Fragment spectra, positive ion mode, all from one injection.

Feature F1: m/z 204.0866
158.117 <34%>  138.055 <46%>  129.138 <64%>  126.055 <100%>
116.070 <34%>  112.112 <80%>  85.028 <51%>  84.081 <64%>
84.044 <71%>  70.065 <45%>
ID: Tentative composition C8H14NO5+. Eluted at 22 s.
Peak assignments: 138.055 C7H8NO2+ (CH6O3 lost); 126.055 C6H8NO2+ (C2H6O3 lost); 116.070 C5H10NO2+ (C3H4O3 lost); 85.028 C4H5O2+; 84.081 C5H10N+; 84.044 C4H6NO+; 70.065 C4H8N+

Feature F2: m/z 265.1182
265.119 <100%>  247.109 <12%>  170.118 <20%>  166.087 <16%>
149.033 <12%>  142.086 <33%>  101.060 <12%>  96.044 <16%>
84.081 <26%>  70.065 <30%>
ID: Composition C13H17N2O4+; not identified further. Eluted at 27 s.
Peak assignments: 265.119 C13H17N2O4+ precursor; 166.087 C9H12NO2+ (C4H5NO2 lost); 142.086 C7H12NO2+; 101.060 C5H9O2+; 96.044 C5H6NO+; 84.081 C5H10N+; 70.065 C4H8N+

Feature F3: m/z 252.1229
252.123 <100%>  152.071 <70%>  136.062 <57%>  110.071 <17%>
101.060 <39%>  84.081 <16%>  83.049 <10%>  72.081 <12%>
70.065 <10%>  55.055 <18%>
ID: Composition C13H18NO4+; not identified further. Eluted at 26 s.
Peak assignments: 252.123 C13H18NO4+ precursor; 152.071 C8H10NO2+; 101.060 C5H9O2+; 84.081 C5H10N+; 83.049 C5H7O+; 72.081 C4H10N+; 70.065 C4H8N+; 55.055 C4H7+

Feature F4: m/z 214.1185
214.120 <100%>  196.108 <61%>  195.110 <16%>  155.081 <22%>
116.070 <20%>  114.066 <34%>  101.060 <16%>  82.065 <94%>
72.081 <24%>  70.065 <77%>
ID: Composition C9H16N3O3+; not identified further. Eluted at 22 s.
Peak assignments: 214.120 C9H16N3O3+ precursor; 196.108 C9H14N3O2+ (H2O lost); 155.081 C7H11N2O2+ (C2H5NO lost); 116.070 C5H10NO2+ (C4H6N2O lost); 114.066 C4H8N3O+; 101.060 C5H9O2+; 82.065 C5H8N+; 72.081 C4H10N+; 70.065 C4H8N+

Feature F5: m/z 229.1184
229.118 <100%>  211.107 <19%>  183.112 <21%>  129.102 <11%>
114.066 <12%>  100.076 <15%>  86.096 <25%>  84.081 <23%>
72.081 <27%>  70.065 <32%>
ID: Ion C10H17N2O4+, likely [M+H]+ of C10H16N2O4; structure open. Likely class: Carboxylic acids and derivatives. Eluted at 25 s.
Peak assignments: 229.118 C10H17N2O4+ precursor; 183.112 C9H15N2O2+ (CH2O2 lost); 129.102 C6H13N2O+; 100.076 C5H10NO+; 86.096 C5H12N+; 84.081 C5H10N+; 72.081 C4H10N+; 70.065 C4H8N+

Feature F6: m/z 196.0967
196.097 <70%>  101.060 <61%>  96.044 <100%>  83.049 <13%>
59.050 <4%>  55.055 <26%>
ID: Composition C10H14NO3+; not identified further. Eluted at 23 s.
Peak assignments: 196.097 C10H14NO3+ precursor; 101.060 C5H9O2+ (C5H5NO lost); 96.044 C5H6NO+; 83.049 C5H7O+; 59.050 C3H7O+; 55.055 C4H7+
Possible structures for C10H13NO3 [M+H]+ (probability): 5-(4-oxo-1-pyridinyl)pentanoic acid, O=C(O)CCCCn1ccc(=O)cc1 0.14; O=C([O-])CCCC[n+]1cccc(O)c1 (in silico) 0.03; none of these 0.83

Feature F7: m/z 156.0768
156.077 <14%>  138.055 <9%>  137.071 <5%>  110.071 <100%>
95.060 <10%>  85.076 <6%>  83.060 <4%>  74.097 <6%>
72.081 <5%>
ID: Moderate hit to histidine, NC(Cc1cnc[nH]1)C(=O)O; C6H9N3O2 as [M+H]+. The formula is firmer than the structure. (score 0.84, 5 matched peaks). Eluted at 16 s.
Peak assignments: 156.077 C6H10N3O2+ precursor; 110.071 C5H8N3+ (CH2O2 lost); 95.060 C5H7N2+ (CH3NO2 lost); 83.060 C4H7N2+ (C2H3NO2 lost)

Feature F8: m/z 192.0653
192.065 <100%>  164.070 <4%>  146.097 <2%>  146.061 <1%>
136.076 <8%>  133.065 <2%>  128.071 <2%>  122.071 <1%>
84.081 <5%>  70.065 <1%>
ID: Composition C10H10NO3+; not identified further. Eluted at 26 s.
Peak assignments: 192.065 C10H10NO3+ precursor; 164.070 C9H10NO2+ (CO lost); 146.061 C9H8NO+ (CH2O2 lost); 136.076 C8H10NO+ (C2O2 lost); 133.065 C9H9O+ (CHNO2 lost)

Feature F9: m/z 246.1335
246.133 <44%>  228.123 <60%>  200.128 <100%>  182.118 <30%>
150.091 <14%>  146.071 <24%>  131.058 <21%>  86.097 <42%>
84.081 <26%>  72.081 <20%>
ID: Composition C11H20NO5+; not identified further. Likely class: Carboxylic acids and derivatives. Eluted at 24 s.
Peak assignments: 246.133 C11H20NO5+ precursor; 228.123 C11H18NO4+ (H2O lost); 200.128 C10H18NO3+ (CH2O2 lost); 182.118 C10H16NO2+ (CH2O2 + H2O lost); 150.091 C9H12NO+ (C2H8O4 lost); 86.097 C5H12N+; 84.081 C5H10N+; 72.081 C4H10N+

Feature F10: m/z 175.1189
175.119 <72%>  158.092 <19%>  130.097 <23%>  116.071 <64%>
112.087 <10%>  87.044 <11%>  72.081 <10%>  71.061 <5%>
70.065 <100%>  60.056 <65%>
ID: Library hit: Arginine; C6H14N4O2; [M+H]+; N=C(N)NCCCC(N)C(=O)O. Regioisomers cannot be ruled out by MS2. Eluted at 26 s.
Peak assignments: 175.119 C6H15N4O2+ precursor; 158.092 C6H12N3O2+ (NH3 lost); 130.097 C5H12N3O+ (CH3NO lost); 116.071 C5H10NO2+ (CH5N3 lost); 112.087 C5H10N3+ (CH5NO2 lost); 72.081 C4H10N+; 70.065 C4H8N+

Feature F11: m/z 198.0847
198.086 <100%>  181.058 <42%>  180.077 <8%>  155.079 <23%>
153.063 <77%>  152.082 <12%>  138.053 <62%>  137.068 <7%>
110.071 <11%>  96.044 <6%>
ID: [M+Na]+ of C6H13N3O3. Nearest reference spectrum Citrulline, NC(=O)NCCCC(N)C(=O)O; the fit is partial, so an isomer is as likely. Class: Carboxylic acids and derivatives. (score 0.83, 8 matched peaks). Eluted at 17 s.
Peak assignments: 198.086 C6H13N3NaO3+ precursor; 181.058 C6H10N2NaO3+ (NH3 lost); 155.079 C5H12N2NaO2+ (HNCO lost); 153.063 C5H10N2NaO2+ (CH3NO lost); 138.053 C5H9NNaO2+ (CH4N2O lost); 137.068 C5H10N2NaO+ (CH3NO2 lost)

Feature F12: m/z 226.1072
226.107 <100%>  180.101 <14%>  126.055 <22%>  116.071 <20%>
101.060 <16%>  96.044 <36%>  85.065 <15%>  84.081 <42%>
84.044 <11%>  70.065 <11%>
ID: Ion C11H16NO4+, likely [M+H]+ of C11H15NO4; structure open. Eluted at 21 s.
Peak assignments: 226.107 C11H16NO4+ precursor; 180.101 C10H14NO2+ (CH2O2 lost); 126.055 C6H8NO2+; 116.071 C5H10NO2+; 101.060 C5H9O2+; 96.044 C5H6NO+; 85.065 C5H9O+; 84.081 C5H10N+; 84.044 C4H6NO+; 70.065 C4H8N+

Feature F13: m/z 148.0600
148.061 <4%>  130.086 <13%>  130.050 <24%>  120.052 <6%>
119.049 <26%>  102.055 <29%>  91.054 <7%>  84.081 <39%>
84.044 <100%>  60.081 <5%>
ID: Level 3: C5H9NO4 | [M+H]+ | glutamic acid or isomer | NC(CCC(=O)O)C(=O)O. (Organic acids and derivatives > Carboxylic acids and derivatives). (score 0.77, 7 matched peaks). Eluted at 20 s.
Peak assignments: 148.061 C5H10NO4+ precursor; 130.050 C5H8NO3+ (H2O lost); 102.055 C4H8NO2+ (CH2O2 lost); 84.044 C4H6NO+ (CH2O2 + H2O lost)

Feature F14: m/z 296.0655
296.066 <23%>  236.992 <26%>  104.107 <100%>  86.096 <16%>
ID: Best structure, with high confidence: Glycero-3-phosphocholine, C[N+](C)(C)CCOP(=O)([O-])OCC(O)CO (C8H20NO6P, [M+K]+). Likely class: Glycerophospholipids. Eluted at 18 s.
Peak assignments: 296.066 C8H20KNO6P+ precursor; 236.992 C5H11KO6P+ (C3H9N lost); 104.107 C5H14NO+ choline; 86.096 C5H12N+
Possible structures for C8H20NO6P [M+K]+ (probability): Glycero-3-phosphocholine, C[N+](C)(C)CCOP(=O)([O-])OCC(O)CO 0.95; none of these 0.05

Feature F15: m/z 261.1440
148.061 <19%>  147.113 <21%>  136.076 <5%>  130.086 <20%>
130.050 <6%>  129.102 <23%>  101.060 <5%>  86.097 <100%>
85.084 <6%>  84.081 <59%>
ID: Formula C11H20N2O5, ion [M+H]+. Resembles Leu-Glu (CC(C)CC(N)C(=O)NC(CCC(=O)O)C(=O)O) but not peak for peak; possibly an isomer. Belongs to Organic acids and derivatives / Carboxylic acids and derivatives. Eluted at 25 s.
Peak assignments: 148.061 C5H10NO4+; 147.113 C6H15N2O2+; 136.076 C8H10NO+; 130.086 C6H12NO2+; 130.050 C5H8NO3+; 129.102 C6H13N2O+; 86.097 C5H12N+; 84.081 C5H10N+

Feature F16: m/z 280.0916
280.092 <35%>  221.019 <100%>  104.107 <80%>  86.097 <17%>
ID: Best structure, with high confidence: Glycero-3-phosphocholine, C[N+](C)(C)CCOP(=O)([O-])OCC(O)CO (C8H20NO6P, [M+Na]+). Likely class: Glycerophospholipids. Eluted at 17 s.
Peak assignments: 280.092 C8H20NNaO6P+ precursor; 221.019 C5H11NaO6P+ (C3H9N lost); 104.107 C5H14NO+ choline; 86.097 C5H12N+
Possible structures for C8H20NO6P [M+Na]+ (probability): Glycero-3-phosphocholine, C[N+](C)(C)CCOP(=O)([O-])OCC(O)CO 0.98; none of these 0.02

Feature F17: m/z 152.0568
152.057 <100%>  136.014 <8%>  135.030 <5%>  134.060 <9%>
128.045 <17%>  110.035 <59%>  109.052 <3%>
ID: Composition C5H6N5O+; not identified further. Likely class: Imidazopyrimidines. Eluted at 20 s.
Peak assignments: 152.057 C5H6N5O+ precursor; 135.030 C5H3N4O+ (NH3 lost); 110.035 C4H4N3O+ (CH2N2 lost); 109.052 C4H5N4+ (HNCO lost)

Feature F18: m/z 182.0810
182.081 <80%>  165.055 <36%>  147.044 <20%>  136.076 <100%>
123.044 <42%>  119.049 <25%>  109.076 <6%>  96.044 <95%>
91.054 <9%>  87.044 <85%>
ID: Level 3: C9H11NO3 | [M+H]+ | Tyrosine or isomer | NC(Cc1ccc(O)cc1)C(=O)O. Compound class: Organic acids and derivatives > Carboxylic acids and derivatives. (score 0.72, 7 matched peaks). Eluted at 20 s.
Peak assignments: 182.081 C9H12NO3+ precursor; 165.055 C9H9O3+ (NH3 lost); 147.044 C9H7O2+ (H2O + NH3 lost); 136.076 C8H10NO+ (CH2O2 lost); 123.044 C7H7O2+ (C2H5NO lost); 119.049 C8H7O+ (CH5NO2 lost); 91.054 C7H7+ (C2H5NO3 lost)

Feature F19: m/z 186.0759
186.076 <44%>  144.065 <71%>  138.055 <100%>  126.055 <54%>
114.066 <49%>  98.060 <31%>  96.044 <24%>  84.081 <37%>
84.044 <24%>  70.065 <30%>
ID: Composition C8H12NO4+; not identified further. Eluted at 20 s.
Peak assignments: 186.076 C8H12NO4+ precursor; 144.065 C6H10NO3+ (C2H2O lost); 138.055 C7H8NO2+ (CH4O2 lost); 126.055 C6H8NO2+ (C2H4O2 lost); 98.060 C5H8NO+ (C3H4O3 lost); 96.044 C5H6NO+ (C3H6O3 lost); 84.081 C5H10N+; 84.044 C4H6NO+; 70.065 C4H8N+
Possible structures (probability): N-acetylglucosamine, CC(=O)NC1C(O)OC(CO)C(O)C1O as [M+H-2H2O]+ 0.28; CC(=O)NC1=CC(O)C(CO)OC1O as [M+H-H2O]+ 0.07; CC(=O)NC1C2OCC(O2)C(O)C1O as [M+H-H2O]+ 0.06; N-Acetyl-D-Mannosamine, CC(=O)NC(C=O)C(O)C(O)C(O)CO as [M+H-2H2O]+ 0.05; CC(=O)NC1C(O)OC2COC1C2O as [M+H-H2O]+ 0.03; none of these 0.51

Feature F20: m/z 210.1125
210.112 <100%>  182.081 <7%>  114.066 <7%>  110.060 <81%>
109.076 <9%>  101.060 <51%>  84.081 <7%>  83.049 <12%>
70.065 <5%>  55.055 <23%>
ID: Composition C11H16NO3+; not identified further. Eluted at 26 s.
Peak assignments: 210.112 C11H16NO3+ precursor; 182.081 C9H12NO3+ (C2H4 lost); 110.060 C6H8NO+; 101.060 C5H9O2+; 84.081 C5H10N+; 83.049 C5H7O+; 70.065 C4H8N+; 55.055 C4H7+
Possible structures for C11H15NO3 [M+H]+ (probability): 5-(4-methyl-2-oxo-1-pyridinyl)pentanoic acid, Cc1ccn(CCCCC(=O)O)c(=O)c1 0.06; 5-(3-methyl-2-oxo-1-pyridinyl)pentanoic acid, Cc1cccn(CCCCC(=O)O)c1=O 0.04; none of these 0.90

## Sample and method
Sample origin: Rattus norvegicus
Mass spectrometer: Q Exactive
Preparation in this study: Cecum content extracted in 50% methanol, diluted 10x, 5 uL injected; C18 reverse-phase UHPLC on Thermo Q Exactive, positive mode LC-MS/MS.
This injection: setting: site MI; method: C18 reverse phase, positive mode, Q Exactive; material: cecum; extract: 50% MeOH
Study: CMI - SEED - Cecum Metabolomics
